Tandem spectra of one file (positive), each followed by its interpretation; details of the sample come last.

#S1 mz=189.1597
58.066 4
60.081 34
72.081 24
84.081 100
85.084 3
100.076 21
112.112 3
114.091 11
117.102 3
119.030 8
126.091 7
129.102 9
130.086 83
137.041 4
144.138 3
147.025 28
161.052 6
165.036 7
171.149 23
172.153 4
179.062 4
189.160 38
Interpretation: The ion is C9H21N2O2+. Class: Carboxylic acids and derivatives. Confidence 1.00. Retention 0.3 min.
Peak formulas, by exact mass: 60.081 C3H10N+; 72.081 C4H10N+; 84.081 C5H10N+; 100.076 C5H10NO+ (loss of C4H11NO); 114.091 C6H12NO+ (loss of C3H9NO); 126.091 C7H12NO+ (loss of C2H9NO); 129.102 C6H13N2O+ (loss of C3H8O); 130.086 C6H12NO2+ (loss of C3H9N); 171.149 C9H19N2O+ (loss of H2O); 189.160 C9H21N2O2+ (precursor)

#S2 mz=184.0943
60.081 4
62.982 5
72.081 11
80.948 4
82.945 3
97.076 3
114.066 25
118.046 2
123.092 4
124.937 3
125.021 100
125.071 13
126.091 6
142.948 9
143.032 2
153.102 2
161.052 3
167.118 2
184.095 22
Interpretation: Likely formula C7H15NO3 ([M+Na]+, ion C7H15NNaO3+). Confidence 0.93. Retention 0.3 min.
Peak formulas, by exact mass: 60.081 C3H10N+; 72.081 C4H10N+; 125.021 C4H6NaO3+ (loss of C3H9N); 126.091 C7H12NO+ (loss of H3NaO2); 184.095 C7H15NNaO3+ (precursor)
Possible structures for C7H16NO3 [M+Na]+ (probability): Carnitine, C[N+](C)(C)CC(O)CC(=O)O: 0.13; none of these: 0.87

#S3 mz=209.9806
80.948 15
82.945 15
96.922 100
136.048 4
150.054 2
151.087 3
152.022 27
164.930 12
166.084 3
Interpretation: No annotation. Retention 0.3 min.

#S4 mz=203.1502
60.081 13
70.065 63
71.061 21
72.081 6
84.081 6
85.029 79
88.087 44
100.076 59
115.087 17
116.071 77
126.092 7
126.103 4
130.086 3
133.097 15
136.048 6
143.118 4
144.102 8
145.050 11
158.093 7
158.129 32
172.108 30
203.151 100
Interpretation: Likely formula C8H18N4O2 ([M+H]+, ion C8H19N4O2+). Class: Carboxylic acids and derivatives. Confidence 0.96. Retention 0.3 min.
Peak formulas, by exact mass: 60.081 C3H10N+; 70.065 C4H8N+; 71.061 C3H7N2+; 72.081 C4H10N+; 84.081 C5H10N+; 85.029 C4H5O2+; 88.087 C3H10N3+; 100.076 C5H10NO+; 115.087 C5H11N2O+ (loss of C3H8N2O); 116.071 C5H10NO2+ (loss of C3H9N3); 126.092 C7H12NO+ (loss of CH7N3O); 126.103 C6H12N3+ (loss of C2H7NO2); 133.097 C5H13N2O2+ (loss of C3H6N2); 143.118 C7H15N2O+ (loss of CH4N2O); 144.102 C7H14NO2+ (loss of CH5N3); 158.093 C6H12N3O2+ (loss of C2H7N); 158.129 C7H16N3O+ (loss of CH3NO); 172.108 C7H14N3O2+ (loss of CH5N); 203.151 C8H19N4O2+ (precursor)
Possible structures for C8H18N4O2 [M+H]+ (probability): Symmetric dimethylarginine, CN=C(NC)NCCCC(N)C(=O)O: 0.42; none of these: 0.58

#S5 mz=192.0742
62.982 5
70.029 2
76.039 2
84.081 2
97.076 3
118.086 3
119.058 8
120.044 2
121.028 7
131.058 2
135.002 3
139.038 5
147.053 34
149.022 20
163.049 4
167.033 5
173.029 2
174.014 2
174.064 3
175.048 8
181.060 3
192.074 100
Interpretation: Likely formula C7H11N3O2 ([M+Na]+, ion C7H11N3NaO2+). Confidence 0.99. Retention 0.3 min.
Peak formulas, by exact mass: 70.029 C3H4NO+; 76.039 C2H6NO2+; 84.081 C5H10N+; 97.076 C5H9N2+ (loss of C2H2NNaO2); 119.058 C5H8N2Na+ (loss of C2H3NO2); 120.044 C7H6NO+ (loss of H5N2NaO); 131.058 C6H8N2Na+ (loss of CH3NO2); 147.053 C6H8N2NaO+ (loss of CH3NO); 174.064 C7H9N3NaO+ (loss of H2O); 175.048 C7H8N2NaO2+ (loss of NH3); 192.074 C7H11N3NaO2+ (precursor)
Possible structures (probability): 1-Methyl-L-histidine, Cn1cnc(CC(N)C(=O)O)c1 as [M+Na]+: 0.17; 3-methylhistidine, C[n+]1c[nH]cc1CC(N)C(=O)O as [M+Na]+: 0.08; none of these: 0.75

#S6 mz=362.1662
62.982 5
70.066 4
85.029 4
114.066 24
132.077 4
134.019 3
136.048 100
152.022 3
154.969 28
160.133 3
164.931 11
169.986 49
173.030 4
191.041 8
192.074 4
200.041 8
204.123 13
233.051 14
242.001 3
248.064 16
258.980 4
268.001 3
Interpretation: Unknown. Retention 0.3 min.

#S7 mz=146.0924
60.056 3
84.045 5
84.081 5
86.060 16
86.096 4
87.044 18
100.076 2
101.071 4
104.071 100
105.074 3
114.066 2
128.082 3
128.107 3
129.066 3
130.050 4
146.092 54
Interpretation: The ion is C5H12N3O2+. Class: Carboxylic acids and derivatives. Confidence 1.00. Retention 0.3 min.
Peak formulas, by exact mass: 84.045 C4H6NO+ (loss of CH6N2O); 86.060 C4H8NO+ (loss of CH4N2O); 87.044 C4H7O2+ (loss of CH5N3); 101.071 C4H9N2O+ (loss of CH3NO); 104.071 C4H10NO2+ (loss of CH2N2); 146.092 C5H12N3O2+ (precursor)

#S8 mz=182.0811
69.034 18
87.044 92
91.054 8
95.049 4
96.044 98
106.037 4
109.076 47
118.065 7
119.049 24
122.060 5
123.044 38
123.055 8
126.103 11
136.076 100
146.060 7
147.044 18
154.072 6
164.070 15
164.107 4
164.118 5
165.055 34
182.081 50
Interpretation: The ion is C9H12NO3+. Confidence 1.00. Retention 0.3 min.
Peak formulas, by exact mass: 69.034 C4H5O+; 87.044 C4H7O2+ (loss of C5H5NO); 91.054 C7H7+ (loss of C2H5NO3); 95.049 C6H7O+ (loss of C3H5NO2); 96.044 C5H6NO+ (loss of C4H6O2); 118.065 C8H8N+ (loss of CH2O2 + H2O); 119.049 C8H7O+ (loss of CH5NO2); 122.060 C7H8NO+ (loss of C2H4O2); 123.044 C7H7O2+ (loss of C2H5NO); 136.076 C8H10NO+ (loss of CH2O2); 146.060 C9H8NO+ (loss of 2 H2O); 147.044 C9H7O2+ (loss of H2O + NH3); 164.070 C9H10NO2+ (loss of H2O); 165.055 C9H9O3+ (loss of NH3); 182.081 C9H12NO3+ (precursor)
Possible structures for C9H11NO3 [M+H]+ (probability): 4-(4-oxo-1-pyridinyl)butanoic acid, O=C(O)CCCn1ccc(=O)cc1: 0.06; 4-(2-oxo-1-pyridinyl)butanoic acid, O=C(O)CCCn1ccccc1=O: 0.04; O=C([O-])CCC[n+]1cccc(O)c1 (in silico): 0.04; none of these: 0.86

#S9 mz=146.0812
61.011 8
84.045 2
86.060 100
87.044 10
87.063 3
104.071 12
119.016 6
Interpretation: [M+H]+, C6H11NO3, CC(=O)NCCCC(=O)O, 4-acetamidobutanoate [level 2]. (Carboxylic acids and derivatives). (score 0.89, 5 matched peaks). Retention 0.4 min.
Peak formulas, by exact mass: 86.060 C4H8NO+ (piece *CCNC(C)=O); 87.044 C4H7O2+ (piece *CCCC(=O)O); 104.071 C4H10NO2+ (loss of C2H2O)

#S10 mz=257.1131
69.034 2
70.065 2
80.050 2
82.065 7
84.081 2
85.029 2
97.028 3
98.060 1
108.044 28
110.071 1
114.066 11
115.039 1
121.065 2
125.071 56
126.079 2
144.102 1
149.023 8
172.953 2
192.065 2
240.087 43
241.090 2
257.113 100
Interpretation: Likely formula C11H16N2O5 ([M+H]+, ion C11H17N2O5+). Confidence 0.79. Retention 0.4 min.
Peak formulas, by exact mass: 82.065 C5H8N+; 97.028 C5H5O2+; 108.044 C6H6NO+; 125.071 C6H9N2O+; 149.023 C8H5O3+; 240.087 C11H14NO5+ (loss of NH3); 257.113 C11H17N2O5+ (precursor)
Possible structures for C11H16N2O5 [M+H]+ (probability): 1-(beta-Ribofuranosyl)-1,4-dihydronicotinamide, NC(=O)C1=CN(C2OC(CO)C(O)C2O)C=CC1: 0.45; none of these: 0.55

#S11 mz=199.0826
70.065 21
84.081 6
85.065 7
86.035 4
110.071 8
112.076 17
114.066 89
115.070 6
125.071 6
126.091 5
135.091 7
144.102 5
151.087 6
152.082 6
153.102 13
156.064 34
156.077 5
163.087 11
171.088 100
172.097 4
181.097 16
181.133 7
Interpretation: Likely formula C7H10N4O3 ([M+H]+, ion C7H11N4O3+). Confidence 0.95. Retention 0.4 min.
Peak formulas, by exact mass: 70.065 C4H8N+; 84.081 C5H10N+; 85.065 C5H9O+; 110.071 C5H8N3+ (loss of C2H3NO3); 112.076 C6H10NO+ (loss of CHN3O2); 114.066 C4H8N3O+ (loss of C3H3NO2); 125.071 C6H9N2O+ (loss of CH2N2O2); 156.064 C5H8N4O2+•; 156.077 C6H10N3O2+ (loss of HNCO); 171.088 C6H11N4O2+ (loss of CO)

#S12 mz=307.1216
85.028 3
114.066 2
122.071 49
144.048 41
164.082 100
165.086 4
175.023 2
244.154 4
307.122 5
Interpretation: Likely formula C14H19N4O2S ([M]+, ion C14H19N4O2S+). Class: Diazines. Confidence 0.98. Retention 0.4 min.
Peak formulas, by exact mass: 122.071 C6H8N3+; 144.048 C6H10NOS+; 164.082 C8H10N3O+; 307.122 C14H19N4O2S+ (precursor)
Possible structures for C14H19N4O2S [M]+ (probability): CC(=O)Nc1nc(C)ncc1C[n+]1csc(CCO)c1C (in silico): 0.20; CC(=O)OCCc1sc[n+](Cc2cnc(C)nc2N)c1C: 0.09; CC(=O)Nc1ccc(C[n+]2csc(CCO)c2C)c(N)n1: 0.03; none of these: 0.68

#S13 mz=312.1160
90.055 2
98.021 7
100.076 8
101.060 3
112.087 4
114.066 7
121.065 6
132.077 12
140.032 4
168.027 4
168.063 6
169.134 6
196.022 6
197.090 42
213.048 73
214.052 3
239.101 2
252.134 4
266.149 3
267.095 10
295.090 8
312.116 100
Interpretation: Likely formula C11H19N3O6 ([M+Na]+, ion C11H19N3NaO6+). Confidence 0.97. Retention 0.4 min.
Peak formulas, by exact mass: 98.021 C2H5NNaO2+; 100.076 C5H10NO+; 101.060 C5H9O2+; 112.087 C5H10N3+; 114.066 C4H8N3O+; 121.065 C8H9O+; 132.077 C4H10N3O2+; 140.032 C4H7NNaO3+; 168.027 C5H7NNaO4+; 168.063 C6H11NNaO3+; 169.134 C9H17N2O+; 196.022 C6H7NNaO5+; 197.090 C7H14N2NaO3+; 213.048 C6H10N2NaO5+ (loss of C5H9NO); 267.095 C10H16N2NaO5+ (loss of CH3NO); 295.090 C11H16N2NaO6+ (loss of NH3); 312.116 C11H19N3NaO6+ (precursor)

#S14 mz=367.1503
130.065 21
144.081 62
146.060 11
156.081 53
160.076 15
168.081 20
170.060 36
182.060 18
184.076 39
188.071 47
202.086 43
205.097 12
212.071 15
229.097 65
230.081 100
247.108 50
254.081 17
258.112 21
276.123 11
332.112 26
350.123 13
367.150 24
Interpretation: Formula C17H22N2O7, ion [M+H]+. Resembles 1-beta-D-Glucopyranosyl-L-tryptophan (OC(=O)C(N)Cc1cn(C2OC(CO)C(O)C(O)C2O)c2ccccc12) but not peak for peak; possibly an isomer. Class: Nucleosides, nucleotides, and analogues / Nucleoside and nucleotide analogues. Retention 0.4 min.
Peak formulas, by exact mass: 130.065 C9H8N+; 144.081 C10H10N+; 146.060 C9H8NO+; 156.081 C11H10N+; 160.076 C10H10NO+; 168.081 C12H10N+; 170.060 C11H8NO+; 182.060 C12H8NO+; 184.076 C12H10NO+; 188.071 C11H10NO2+; 202.086 C12H12NO2+; 229.097 C13H13N2O2+; 230.081 C13H12NO3+; 258.112 C15H16NO3+; 276.123 C15H18NO4+ (loss of C2H5NO3); 332.112 C17H18NO6+ (loss of H2O + NH3); 367.150 C17H23N2O7+ (precursor)

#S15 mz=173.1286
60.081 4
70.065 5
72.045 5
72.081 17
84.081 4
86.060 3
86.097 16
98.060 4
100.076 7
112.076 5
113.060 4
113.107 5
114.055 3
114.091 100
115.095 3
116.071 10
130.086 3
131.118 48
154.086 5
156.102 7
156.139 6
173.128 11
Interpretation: Likely formula C8H16N2O2 ([M+H]+, ion C8H17N2O2+). Class: Carboxylic acids and derivatives. Confidence 0.96. Retention 0.5 min.
Peak formulas, by exact mass: 70.065 C4H8N+; 72.045 C3H6NO+; 72.081 C4H10N+; 84.081 C5H10N+ (loss of C3H7NO2); 86.097 C5H12N+ (loss of C3H5NO2); 98.060 C5H8NO+ (loss of C3H9NO); 100.076 C5H10NO+ (loss of C3H7NO); 112.076 C6H10NO+ (loss of C2H7NO); 113.107 C6H13N2+ (loss of C2H4O2); 114.091 C6H12NO+ (loss of C2H5NO); 116.071 C5H10NO2+ (loss of C3H7N); 131.118 C6H15N2O+ (loss of C2H2O); 156.102 C8H14NO2+ (loss of NH3); 173.128 C8H17N2O2+ (precursor)
Possible structures for C8H16N2O2 [M+H]+ (probability): N-(4-acetamidobutyl)acetamide, CC(=O)NCCCCNC(C)=O: 0.30; N-(5-formamidopentyl)acetamide, CC(=O)NCCCCCNC=O (in silico): 0.03; none of these: 0.67

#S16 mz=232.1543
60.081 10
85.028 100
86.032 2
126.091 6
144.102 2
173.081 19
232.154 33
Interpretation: C11H21NO4, seen as [M+H]+: CAR 4:0. Compound class: acylcarnitine. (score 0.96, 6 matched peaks). Retention 0.5 min.
Peak formulas, by exact mass: 60.081 C3H10N+; 85.028 C4H5O2+; 144.102 C7H14NO2+ (loss of C4H8O2); 173.081 C8H13O4+ (loss of C3H9N); 232.154 C11H22NO4+ (precursor)

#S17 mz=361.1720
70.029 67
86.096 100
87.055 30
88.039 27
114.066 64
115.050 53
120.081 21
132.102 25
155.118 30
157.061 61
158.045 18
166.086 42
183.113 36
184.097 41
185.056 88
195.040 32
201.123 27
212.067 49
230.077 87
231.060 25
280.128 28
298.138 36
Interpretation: Likely formula C14H24N4O7 ([M+H]+, ion C14H25N4O7+). Confidence 0.95. Retention 0.6 min.
Peak formulas, by exact mass: 70.029 C3H4NO+; 86.096 C5H12N+; 87.055 C3H7N2O+; 88.039 C3H6NO2+; 114.066 C4H8N3O+; 115.050 C4H7N2O2+; 120.081 C8H10N+; 132.102 C6H14NO2+; 155.118 C8H15N2O+; 157.061 C6H9N2O3+; 158.045 C6H8NO4+; 166.086 C9H12NO2+; 183.113 C9H15N2O2+; 184.097 C9H14NO3+; 185.056 C7H9N2O4+; 195.040 C8H7N2O4+; 201.123 C9H17N2O3+; 212.067 C8H10N3O4+; 230.077 C8H12N3O5+; 231.060 C8H11N2O6+; 280.128 C13H18N3O4+ (loss of CH7NO3); 298.138 C13H20N3O5+ (loss of CH5NO2)

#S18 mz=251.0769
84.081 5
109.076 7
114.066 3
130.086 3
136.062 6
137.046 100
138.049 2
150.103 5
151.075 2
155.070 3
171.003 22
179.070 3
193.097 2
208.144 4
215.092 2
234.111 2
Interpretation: The ion is C10H11N4O4+. Confidence 0.94. Retention 0.6 min.
Peak formulas, by exact mass: 109.076 C6H9N2+; 137.046 C5H5N4O+
Possible structures (probability): Inosine, O=c1nc[nH]c2c1ncn2C1OC(CO)C(O)C1O as [M+H-H2O]+: 0.30; O=c1[nH]cnc2c1ncn2C1OC(CO)=CC1O as [M+H]+: 0.10; O=c1[nH]cnc2c1ncn2C1C=C(O)C(CO)O1 as [M+H]+ (in silico): 0.04; none of these: 0.56

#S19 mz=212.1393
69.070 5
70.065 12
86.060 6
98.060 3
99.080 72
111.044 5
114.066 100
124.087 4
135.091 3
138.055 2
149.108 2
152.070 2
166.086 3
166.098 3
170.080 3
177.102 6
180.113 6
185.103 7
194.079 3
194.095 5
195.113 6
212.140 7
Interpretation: The ion is C10H18N3O2+. Confidence 0.99. Retention 0.6 min.
Peak formulas, by exact mass: 69.070 C5H9+; 70.065 C4H8N+; 86.060 C4H8NO+; 99.080 C6H11O+; 111.044 C6H7O2+; 114.066 C4H8N3O+ (loss of C6H10O); 124.087 C6H10N3+ (loss of C4H8O2); 177.102 C10H13N2O+ (loss of H2O + NH3); 180.113 C9H14N3O+ (loss of CH4O); 195.113 C10H15N2O2+ (loss of NH3); 212.140 C10H18N3O2+ (precursor)

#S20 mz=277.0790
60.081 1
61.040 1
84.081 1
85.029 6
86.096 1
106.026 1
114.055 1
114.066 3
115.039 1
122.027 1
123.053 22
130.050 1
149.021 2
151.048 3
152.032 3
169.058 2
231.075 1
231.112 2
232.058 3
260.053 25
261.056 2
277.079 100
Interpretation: Likely formula C11H14N2O5 ([M+Na]+, ion C11H14N2NaO5+). Class: Carboxylic acids and derivatives. Confidence 0.96. Retention 0.6 min.
Peak formulas, by exact mass: 85.029 C4H5O2+; 86.096 C5H12N+; 106.026 C4H5NNaO+; 123.053 C4H8N2NaO+; 130.050 C5H8NO3+; 149.021 C6H6NaO3+; 151.048 C5H8N2NaO2+; 152.032 C5H7NNaO3+; 169.058 C5H10N2NaO3+; 231.075 C10H12N2NaO3+ (loss of CH2O2); 232.058 C10H11NNaO4+ (loss of CH3NO); 260.053 C11H11NNaO5+ (loss of NH3); 277.079 C11H14N2NaO5+ (precursor)
Possible structures for C11H14N2O5 [M+Na]+ (probability): Cc1occc1C(=O)NC(CCC(N)=O)C(=O)O: 0.13; 5-amino-2-[[2-(furan-2-yl)acetyl]amino]-5-oxopentanoic acid, NC(=O)CCC(NC(=O)Cc1ccco1)C(=O)O (in silico): 0.12; none of these: 0.75

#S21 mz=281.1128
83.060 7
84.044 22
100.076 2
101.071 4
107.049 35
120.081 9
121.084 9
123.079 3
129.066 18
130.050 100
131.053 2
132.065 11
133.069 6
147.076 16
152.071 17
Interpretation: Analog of FA 9:4 amide of glutamine; mass difference +1.9793, +O -CH2. Ion C13H17N2O5+, neutral C13H16N2O5. Retention 0.6 min.
Peak formulas, by exact mass: 83.060 C4H7N2+; 84.044 C4H6NO+; 101.071 C4H9N2O+; 107.049 C7H7O+; 120.081 C8H10N+; 129.066 C5H9N2O2+; 130.050 C5H8NO3+; 147.076 C5H11N2O3+; 152.071 C8H10NO2+

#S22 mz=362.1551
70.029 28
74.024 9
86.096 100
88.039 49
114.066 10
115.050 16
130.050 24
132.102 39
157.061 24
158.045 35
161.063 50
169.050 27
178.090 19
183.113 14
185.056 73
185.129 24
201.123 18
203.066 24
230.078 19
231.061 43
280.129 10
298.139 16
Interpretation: Likely formula C14H23N3O8 ([M+H]+, ion C14H24N3O8+). Class: Polypeptides. Confidence 0.99. Retention 0.6 min.
Peak formulas, by exact mass: 70.029 C3H4NO+; 74.024 C2H4NO2+; 86.096 C5H12N+; 88.039 C3H6NO2+; 114.066 C4H8N3O+; 115.050 C4H7N2O2+; 130.050 C5H8NO3+; 132.102 C6H14NO2+; 157.061 C6H9N2O3+; 158.045 C6H8NO4+; 169.050 C8H9O4+; 183.113 C9H15N2O2+; 185.056 C7H9N2O4+; 185.129 C9H17N2O2+; 201.123 C9H17N2O3+; 203.066 C7H11N2O5+; 230.078 C8H12N3O5+; 231.061 C8H11N2O6+; 280.129 C13H18N3O4+ (loss of CH6O4); 298.139 C13H20N3O5+ (loss of CH2O2 + H2O)
Possible structures for C14H23N3O8 [M+H]+ (probability): Asp-Asp-Ile, CCC(C)C(NC(=O)C(CC(=O)O)NC(=O)C(N)CC(=O)O)C(=O)O: 0.13; Asp-Asp-Leu, CC(C)CC(NC(=O)C(CC(=O)O)NC(=O)C(N)CC(=O)O)C(=O)O: 0.11; none of these: 0.76

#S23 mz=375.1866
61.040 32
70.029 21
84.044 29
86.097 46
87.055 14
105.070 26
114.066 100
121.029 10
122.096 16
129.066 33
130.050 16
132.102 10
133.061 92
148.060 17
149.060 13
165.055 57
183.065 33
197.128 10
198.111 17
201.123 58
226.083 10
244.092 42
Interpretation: Likely formula C15H26N4O7 ([M+H]+, ion C15H27N4O7+). Confidence 0.95. Retention 0.7 min.
Peak formulas, by exact mass: 70.029 C3H4NO+; 84.044 C4H6NO+; 86.097 C5H12N+; 87.055 C3H7N2O+; 105.070 C8H9+; 114.066 C4H8N3O+; 121.029 C7H5O2+; 122.096 C8H12N+; 129.066 C5H9N2O2+; 130.050 C5H8NO3+; 132.102 C6H14NO2+; 133.061 C4H9N2O3+; 148.060 C5H10NO4+; 149.060 C9H9O2+; 165.055 C9H9O3+; 183.065 C9H11O4+; 197.128 C10H17N2O2+; 201.123 C9H17N2O3+; 226.083 C9H12N3O4+; 244.092 C9H14N3O5+

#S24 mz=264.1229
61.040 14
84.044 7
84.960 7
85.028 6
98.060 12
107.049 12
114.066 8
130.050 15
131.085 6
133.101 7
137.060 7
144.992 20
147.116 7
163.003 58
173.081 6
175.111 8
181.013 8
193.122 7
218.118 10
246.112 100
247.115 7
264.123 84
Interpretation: The ion is C14H18NO4+. Confidence 0.98. Retention 0.7 min.
Peak formulas, by exact mass: 84.044 C4H6NO+; 85.028 C4H5O2+; 98.060 C5H8NO+; 107.049 C7H7O+; 130.050 C5H8NO3+; 131.085 C10H11+; 133.101 C10H13+; 137.060 C8H9O2+; 147.116 C11H15+; 173.081 C8H13O4+ (loss of C6H5N); 175.111 C12H15O+ (loss of C2H3NO3); 193.122 C12H17O2+ (loss of C2HNO2); 218.118 C13H16NO2+ (loss of CH2O2); 246.112 C14H16NO3+ (loss of H2O); 264.123 C14H18NO4+ (precursor)

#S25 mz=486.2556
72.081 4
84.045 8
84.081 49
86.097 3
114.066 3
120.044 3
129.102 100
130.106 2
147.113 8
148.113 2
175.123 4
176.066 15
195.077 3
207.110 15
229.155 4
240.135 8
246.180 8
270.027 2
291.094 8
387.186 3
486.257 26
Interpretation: The ion is C21H36N5O8+. Confidence 0.91. Retention 0.7 min.
Peak formulas, by exact mass: 84.045 C4H6NO+; 84.081 C5H10N+; 129.102 C6H13N2O+; 147.113 C6H15N2O2+; 176.066 C5H10N3O4+; 240.135 C11H18N3O3+; 246.180 C11H24N3O3+; 291.094 C9H15N4O7+; 486.257 C21H36N5O8+ (precursor)

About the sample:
Organism or sample type: Homo sapiens
Acquired on: Q Exactive
This injection: material: urine; method: C18 RP-UHPLC, positive mode, Q Exactive; clinical group: no diabetes, overweight
Data set: IIN - Seed Urine Data
